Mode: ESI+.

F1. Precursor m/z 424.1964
peak 283.1333 I=27 C18H19O3+
peak 297.1487 I=23 C19H21O3+
peak 301.1439 I=21 C18H21O4+
peak 311.1283 I=26 C19H19O4+
peak 315.1598 I=25 C19H23O4+
peak 325.1438 I=24 C20H21O4+ (CH9NO4 lost)
peak 329.1393 I=38 C19H21O5+ (C2H9NO3 lost)
peak 343.1545 I=56 C20H23O5+ (CH7NO3 lost)
peak 361.1656 I=48 C20H25O6+ (CH5NO2 lost)
peak 371.1495 I=41 C21H23O6+ (2 H2O + NH3 lost)
peak 375.1465 I=23 C20H23O7+ (CH7NO lost)
peak 389.1602 I=100 C21H25O7+ (H2O + NH3 lost)
peak 407.1720 I=79 C21H27O8+ (NH3 lost)
peak 424.1992 I=23 C21H30NO8+ precursor
-> Ion C21H30NO8+, likely [M+NH4]+ of C21H26O8; structure open. RT 353 s.

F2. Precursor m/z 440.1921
peak 299.1288 I=43 C18H19O4+
peak 317.1393 I=32 C18H21O5+
peak 327.1233 I=37 C19H19O5+
peak 345.1340 I=54 C19H21O6+ (C2H9NO3 lost)
peak 359.1492 I=60 C20H23O6+ (CH7NO3 lost)
peak 363.1446 I=32 C19H23O7+ (C2H7NO2 lost)
peak 373.1292 I=35 C20H21O7+ (CH9NO2 lost)
peak 377.1604 I=54 C20H25O7+ (CH5NO2 lost)
peak 387.1440 I=54 C21H23O7+ (2 H2O + NH3 lost)
peak 387.1826 I=36
peak 391.1393 I=38 C20H23O8+ (CH7NO lost)
peak 405.1547 I=100 C21H25O8+ (H2O + NH3 lost)
peak 405.1938 I=44
peak 423.1634 I=68
-> Ion C21H30NO9+, likely [M+NH4]+ of C21H26O9; structure open. RT 354 s.

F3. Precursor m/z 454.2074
peak 313.1441 I=38 C19H21O4+
peak 327.1601 I=26 C20H23O4+
peak 341.1389 I=38 C20H21O5+
peak 345.1343 I=26 C19H21O6+
peak 355.1543 I=29 C21H23O5+ (CH9NO4 lost)
peak 359.1498 I=40 C20H23O6+ (C2H9NO3 lost)
peak 373.1656 I=53 C21H25O6+ (CH7NO3 lost)
peak 387.1483 I=30
peak 391.1371 I=24
peak 391.1769 I=41 C21H27O7+ (CH5NO2 lost)
peak 401.1580 I=59
peak 405.1609 I=29
peak 419.1728 I=100 C22H27O8+ (H2O + NH3 lost)
peak 437.1881 I=51
-> Ion C22H32NO9+, likely [M+NH4]+ of C22H28O9; structure open. Likely class: Prenol lipids. RT 354 s.

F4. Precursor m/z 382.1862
peak 241.1234 I=20 C16H17O2+
peak 255.1387 I=19 C17H19O2+
peak 259.1333 I=21 C16H19O3+
peak 273.1490 I=19 C17H21O3+
peak 283.1335 I=23 C18H19O3+ (CH9NO4 lost)
peak 287.1284 I=29 C17H19O4+ (C2H9NO3 lost)
peak 301.1440 I=53 C18H21O4+ (CH7NO3 lost)
peak 305.1388 I=20 C17H21O5+ (C2H7NO2 lost)
peak 319.1548 I=47 C18H23O5+ (CH5NO2 lost)
peak 329.1390 I=42 C19H21O5+ (2 H2O + NH3 lost)
peak 347.1127 I=18
peak 347.1495 I=100 C19H23O6+ (H2O + NH3 lost)
peak 365.1602 I=90 C19H25O7+ (NH3 lost)
peak 382.1884 I=22 C19H28NO7+ precursor
-> Ion C19H28NO7+, likely [M+NH4]+ of C19H24O7; structure open. RT 354 s.

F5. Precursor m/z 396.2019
peak 255.1383 I=24 C17H19O2+
peak 287.1285 I=30 C17H19O4+
peak 297.1489 I=26 C19H21O3+ (CH9NO4 lost)
peak 301.1076 I=25 C17H17O5+ (C3H13NO2 lost)
peak 301.1440 I=29 C18H21O4+ (C2H9NO3 lost)
peak 315.1230 I=35 C18H19O5+ (C2H11NO2 lost)
peak 315.1599 I=61 C19H23O4+ (CH7NO3 lost)
peak 333.1336 I=48 C18H21O6+ (C2H9NO lost)
peak 333.1706 I=42 C19H25O5+ (CH5NO2 lost)
peak 343.1549 I=62 C20H23O5+ (2 H2O + NH3 lost)
peak 361.1279 I=66
peak 361.1658 I=100 C20H25O6+ (H2O + NH3 lost)
peak 379.1381 I=58
peak 379.1768 I=77 C20H27O7+ (NH3 lost)
-> Ion C20H30NO7+, likely [M+NH4]+ of C20H26O7; structure open. RT 355 s.

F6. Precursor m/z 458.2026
peak 257.1180 I=39
peak 285.1130 I=46
peak 299.1288 I=40 C18H19O4+
peak 303.1237 I=45
peak 317.1391 I=50 C18H21O5+
peak 345.1342 I=66 C19H21O6+
peak 363.1445 I=63 C19H23O7+ (C2H9NO3 lost)
peak 373.1291 I=42 C20H21O7+ (CH11NO3 lost)
peak 377.1607 I=71 C20H25O7+ (CH7NO3 lost)
peak 391.1392 I=73 C20H23O8+ (CH9NO2 lost)
peak 395.1732 I=50
peak 405.1516 I=68
peak 409.1521 I=49 C20H25O9+ (CH7NO lost)
peak 423.1657 I=100 C21H27O9+ (H2O + NH3 lost)
-> Ion C21H32NO10+, likely [M+NH4]+ of C21H28O10; structure open. RT 355 s.

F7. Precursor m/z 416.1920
peak 261.1130 I=40
peak 275.1283 I=47 C16H19O4+
peak 289.1076 I=35 C16H17O5+
peak 303.1235 I=64 C17H19O5+
peak 321.1342 I=69 C17H21O6+ (C2H9NO3 lost)
peak 331.1184 I=37 C18H19O6+ (CH11NO3 lost)
peak 335.1495 I=59 C18H23O6+ (CH7NO3 lost)
peak 339.1443 I=42 C17H23O7+ (C2H7NO2 lost)
peak 349.1290 I=60 C18H21O7+ (CH9NO2 lost)
peak 353.1606 I=57 C18H25O7+ (CH5NO2 lost)
peak 363.1442 I=62 C19H23O7+ (2 H2O + NH3 lost)
peak 367.1393 I=55 C18H23O8+ (CH7NO lost)
peak 381.1550 I=100 C19H25O8+ (H2O + NH3 lost)
peak 399.1682 I=33
-> Ion C19H30NO9+, likely [M+NH4]+ of C19H26O9; structure open. RT 355 s.

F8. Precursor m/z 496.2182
peak 309.1491 I=34
peak 341.1388 I=35
peak 355.1547 I=43 C21H23O5+
peak 383.1507 I=48 C22H23O6+
peak 387.1846 I=32
peak 397.1629 I=46
peak 401.1647 I=39
peak 415.1756 I=70 C23H27O7+ (CH7NO3 lost)
peak 429.1589 I=38
peak 433.1910 I=48
peak 443.1657 I=70
peak 447.1770 I=32
peak 461.1829 I=100 C24H29O9+ (H2O + NH3 lost)
peak 479.1983 I=80
-> The ion is C24H34NO10+. RT 357 s.

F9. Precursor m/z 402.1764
peak 247.0970 I=44
peak 289.1088 I=45 C16H17O5+
peak 307.1197 I=75 C16H19O6+ (C2H9NO3 lost)
peak 321.1351 I=56 C17H21O6+ (CH7NO3 lost)
peak 321.1719 I=45
peak 325.1301 I=45 C16H21O7+ (C2H7NO2 lost)
peak 335.1144 I=53 C17H19O7+ (CH9NO2 lost)
peak 339.1462 I=67 C17H23O7+ (CH5NO2 lost)
peak 349.1292 I=44 C18H21O7+ (2 H2O + NH3 lost)
peak 349.1667 I=59
peak 353.1251 I=57 C17H21O8+ (CH7NO lost)
peak 367.1407 I=100 C18H23O8+ (H2O + NH3 lost)
peak 367.1783 I=59
peak 385.1467 I=44
-> Ion C18H28NO9+, likely [M+NH4]+ of C18H24O9; structure open. RT 357 s.

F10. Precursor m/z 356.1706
peak 215.1071 I=33 C14H15O2+
peak 233.1174 I=41 C14H17O3+
peak 261.1126 I=53 C15H17O4+ (C2H9NO3 lost)
peak 275.1282 I=45 C16H19O4+ (CH7NO3 lost)
peak 279.1230 I=42 C15H19O5+ (C2H7NO2 lost)
peak 289.1074 I=33 C16H17O5+ (CH9NO2 lost)
peak 293.1387 I=67 C16H21O5+ (CH5NO2 lost)
peak 303.1232 I=32 C17H19O5+ (2 H2O + NH3 lost)
peak 303.1593 I=28
peak 307.1181 I=42 C16H19O6+ (CH7NO lost)
peak 321.1336 I=97 C17H21O6+ (H2O + NH3 lost)
peak 321.1702 I=50
peak 339.1441 I=100 C17H23O7+ (NH3 lost)
peak 339.1809 I=29
-> The ion is C17H26NO7+. RT 357 s.

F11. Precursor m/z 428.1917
peak 273.1127 I=33
peak 287.1285 I=37 C17H19O4+
peak 301.1078 I=29 C17H17O5+
peak 315.1233 I=40 C18H19O5+
peak 333.1342 I=58 C18H21O6+ (C2H9NO3 lost)
peak 347.1496 I=53 C19H23O6+ (CH7NO3 lost)
peak 351.1444 I=35 C18H23O7+ (C2H7NO2 lost)
peak 361.1288 I=39 C19H21O7+ (CH9NO2 lost)
peak 365.1602 I=47 C19H25O7+ (CH5NO2 lost)
peak 375.1437 I=47
peak 375.1823 I=33
peak 379.1387 I=39
peak 393.1547 I=100 C20H25O8+ (H2O + NH3 lost)
peak 411.1648 I=44
-> Ion C20H30NO9+, likely [M+NH4]+ of C20H26O9; structure open. RT 358 s.

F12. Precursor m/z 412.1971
peak 271.1334 I=27 C17H19O3+
peak 289.1439 I=22 C17H21O4+
peak 299.1282 I=29 C18H19O4+
peak 303.1597 I=24 C18H23O4+
peak 313.1439 I=30 C19H21O4+ (CH9NO4 lost)
peak 317.1389 I=38 C18H21O5+ (C2H9NO3 lost)
peak 331.1545 I=55 C19H23O5+ (CH7NO3 lost)
peak 335.1500 I=24 C18H23O6+ (C2H7NO2 lost)
peak 345.1341 I=23 C19H21O6+ (CH9NO2 lost)
peak 349.1653 I=39 C19H25O6+ (CH5NO2 lost)
peak 359.1493 I=45 C20H23O6+ (2 H2O + NH3 lost)
peak 363.1444 I=26 C19H23O7+ (CH7NO lost)
peak 377.1601 I=100 C20H25O7+ (H2O + NH3 lost)
peak 395.1708 I=70 C20H27O8+ (NH3 lost)
-> Ion C20H30NO8+, likely [M+NH4]+ of C20H26O8; structure open. RT 358 s.

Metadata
Source given for the study: environmental samples
Instrument: Q Exactive
Preparation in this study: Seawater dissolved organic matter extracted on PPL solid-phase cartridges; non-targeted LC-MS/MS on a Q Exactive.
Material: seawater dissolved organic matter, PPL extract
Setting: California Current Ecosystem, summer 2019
Extract: PPL solid-phase extraction
Project: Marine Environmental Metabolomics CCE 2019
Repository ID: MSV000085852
